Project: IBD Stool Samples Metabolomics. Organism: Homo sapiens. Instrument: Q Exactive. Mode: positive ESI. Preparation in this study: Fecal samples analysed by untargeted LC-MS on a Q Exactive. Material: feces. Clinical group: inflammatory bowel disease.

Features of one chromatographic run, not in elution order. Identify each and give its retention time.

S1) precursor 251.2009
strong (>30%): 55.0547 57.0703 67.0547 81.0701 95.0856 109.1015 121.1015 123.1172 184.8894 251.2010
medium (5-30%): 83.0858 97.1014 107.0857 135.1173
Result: Ion formula C16H27O2+; adduct and structure open. Likely class: Fatty Acyls. (p = 1.00). It comes off at 349 s.
Fragment ions: 55.0547 = C4H7+; 57.0703 = C4H9+; 67.0547 = C5H7+; 81.0701 = C6H9+; 83.0858 = C6H11+; 95.0856 = C7H11+; 97.1014 = C7H13+; 107.0857 = C8H11+; 109.1015 = C8H13+; 121.1015 = C9H13+; 123.1172 = C9H15+; 135.1173 = C10H15+; 251.2010 = precursor

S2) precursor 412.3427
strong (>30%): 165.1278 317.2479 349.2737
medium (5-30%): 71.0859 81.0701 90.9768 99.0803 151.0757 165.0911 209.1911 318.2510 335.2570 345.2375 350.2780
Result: C24H46NO4+; most likely C24H42O4 as [M+NH4]+. No structure assigned. (p = 0.92). It comes off at 391 s.
Fragment ions: 71.0859 = C5H11+; 81.0701 = C6H9+; 99.0803 = C6H11O+; 151.0757 = C9H11O2+; 165.0911 = C10H13O2+; 165.1278 = C11H17O+; 209.1911 = C14H25O+; 317.2479 = C21H33O2+ (C3H13NO2 lost); 349.2737 = C22H37O3+ (C2H9NO lost)

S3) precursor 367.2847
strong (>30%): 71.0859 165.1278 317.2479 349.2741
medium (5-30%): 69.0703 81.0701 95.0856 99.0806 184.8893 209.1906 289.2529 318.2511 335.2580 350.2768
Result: Ion formula C22H39O4+; adduct and structure open. (p = 0.99). It comes off at 391 s.
Fragment ions: 69.0703 = C5H9+; 71.0859 = C5H11+; 81.0701 = C6H9+; 95.0856 = C7H11+; 99.0806 = C6H11O+; 165.1278 = C11H17O+; 209.1906 = C14H25O+; 289.2529 = C20H33O+ (C2H6O3 lost); 317.2479 = C21H33O2+ (CH6O2 lost); 335.2580 = C21H35O3+ (CH4O lost); 349.2741 = C22H37O3+ (H2O lost)

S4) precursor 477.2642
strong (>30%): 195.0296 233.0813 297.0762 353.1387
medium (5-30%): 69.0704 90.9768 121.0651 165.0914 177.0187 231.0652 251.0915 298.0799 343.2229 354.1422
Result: C30H37O5+; most likely C30H36O5 as [M+H]+. No structure assigned. (p = 0.94). It comes off at 373 s.
Candidates for C30H36O5 [M+H]+, with the chance of each: CC(C)=CCC1=C(O)C(CC=C(C)C)(CC=C(C)C)C(=O)C2=C1OC(c1ccc(O)cc1)CC2=O (0.14); CC(C)=CCCC(C)=CCc1c(O)c(CC=C(C)C)c(O)c2c1OC(c1ccc(O)cc1)CC2=O (in silico) (0.06); CC(C)=CCCC(C)=CCc1c(O)c(CC=C(C)C)c2c(c1O)C(=O)CC(c1ccc(O)cc1)O2 (in silico) (0.04); something else (0.76)
Fragment ions: 69.0704 = C5H9+; 121.0651 = C8H9O+; 165.0914 = C10H13O2+; 177.0187 = C9H5O4+; 195.0296 = C9H7O5+; 231.0652 = C13H11O4+; 233.0813 = C13H13O4+; 251.0915 = C13H15O5+; 297.0762 = C17H13O5+; 353.1387 = C21H21O5+

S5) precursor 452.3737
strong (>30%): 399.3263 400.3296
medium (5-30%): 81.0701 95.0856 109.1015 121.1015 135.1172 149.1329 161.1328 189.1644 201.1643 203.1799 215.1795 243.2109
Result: C27H50NO4+; most likely C27H46O4 as [M+NH4]+. No structure assigned. Likely class: Steroids and steroid derivatives. (p = 0.93). It comes off at 347 s.
Candidates for C27H46O4 [M+NH4]+, with the chance of each: 3beta,7beta-Dihydroxy-5beta-cholestan-26-oic acid, CC(CCCC(C)C1CCC2C3C(O)CC4CC(O)CCC4(C)C3CCC12C)C(=O)O (0.29); 3beta,12alpha-Dihydroxy-5beta-cholestan-26-oic acid, CC(CCCC(C)C1CCC2C3CCC4CC(O)CCC4(C)C3CC(O)C12C)C(=O)O (0.10); something else (0.61)
Fragment ions: 81.0701 = C6H9+; 95.0856 = C7H11+; 109.1015 = C8H13+; 121.1015 = C9H13+; 135.1172 = C10H15+; 149.1329 = C11H17+; 161.1328 = C12H17+; 189.1644 = C14H21+; 201.1643 = C15H21+; 203.1799 = C15H23+; 215.1795 = C16H23+; 243.2109 = C18H27+; 399.3263 = C27H43O2+ (2 H2O + NH3 lost)

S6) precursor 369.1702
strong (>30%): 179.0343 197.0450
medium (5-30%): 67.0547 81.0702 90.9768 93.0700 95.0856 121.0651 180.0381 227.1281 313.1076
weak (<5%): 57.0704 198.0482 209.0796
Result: C22H25O5+; most likely C22H24O5 as [M+H]+. No structure assigned. (p = 0.94). It comes off at 351 s.
Candidates for C22H24O5 [M+H]+, with the chance of each: COc1ccc(C2CC(=O)c3c(cc(OC)c(CC=C(C)C)c3O)O2)cc1 (0.22); Flowerine, COc1ccc(C2CC(=O)c3c(O)cc(OC)c(CC=C(C)C)c3O2)cc1 (0.09); COc1ccc(C2CC(=O)c3c(OC)cc(O)c(CC=C(C)C)c3O2)cc1 (in silico) (0.06); something else (0.63)
Fragment ions: 57.0704 = C4H9+; 67.0547 = C5H7+; 81.0702 = C6H9+; 93.0700 = C7H9+; 95.0856 = C7H11+; 121.0651 = C8H9O+; 179.0343 = C9H7O4+; 197.0450 = C9H9O5+; 227.1281 = C12H19O4+; 313.1076 = C18H17O5+ (C4H8 lost)

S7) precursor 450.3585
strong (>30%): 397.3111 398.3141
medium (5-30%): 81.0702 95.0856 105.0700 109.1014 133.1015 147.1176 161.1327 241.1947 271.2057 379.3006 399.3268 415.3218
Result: C27H48NO4+; most likely C27H44O4 as [M+NH4]+. No structure assigned. (p = 0.93). It comes off at 351 s.
Candidates for C27H44O4 [M+NH4]+, with the chance of each: 3beta,7alpha-Dihydroxy-5-cholestenoate, CC(CCCC(C)C1CCC2C3C(O)C=C4CC(O)CCC4(C)C3CCC12C)C(=O)O (0.24); CC12CCC3C(C(CCCCCCCC(=O)O)CC4CC(=O)CCC43C)C1CCC2O (0.05); something else (0.71)
Fragment ions: 81.0702 = C6H9+; 95.0856 = C7H11+; 105.0700 = C8H9+; 109.1014 = C8H13+; 133.1015 = C10H13+; 147.1176 = C11H15+; 161.1327 = C12H17+; 241.1947 = C18H25+; 379.3006 = C27H39O+ (H9NO3 lost); 397.3111 = C27H41O2+ (2 H2O + NH3 lost); 415.3218 = C27H43O3+ (H2O + NH3 lost)
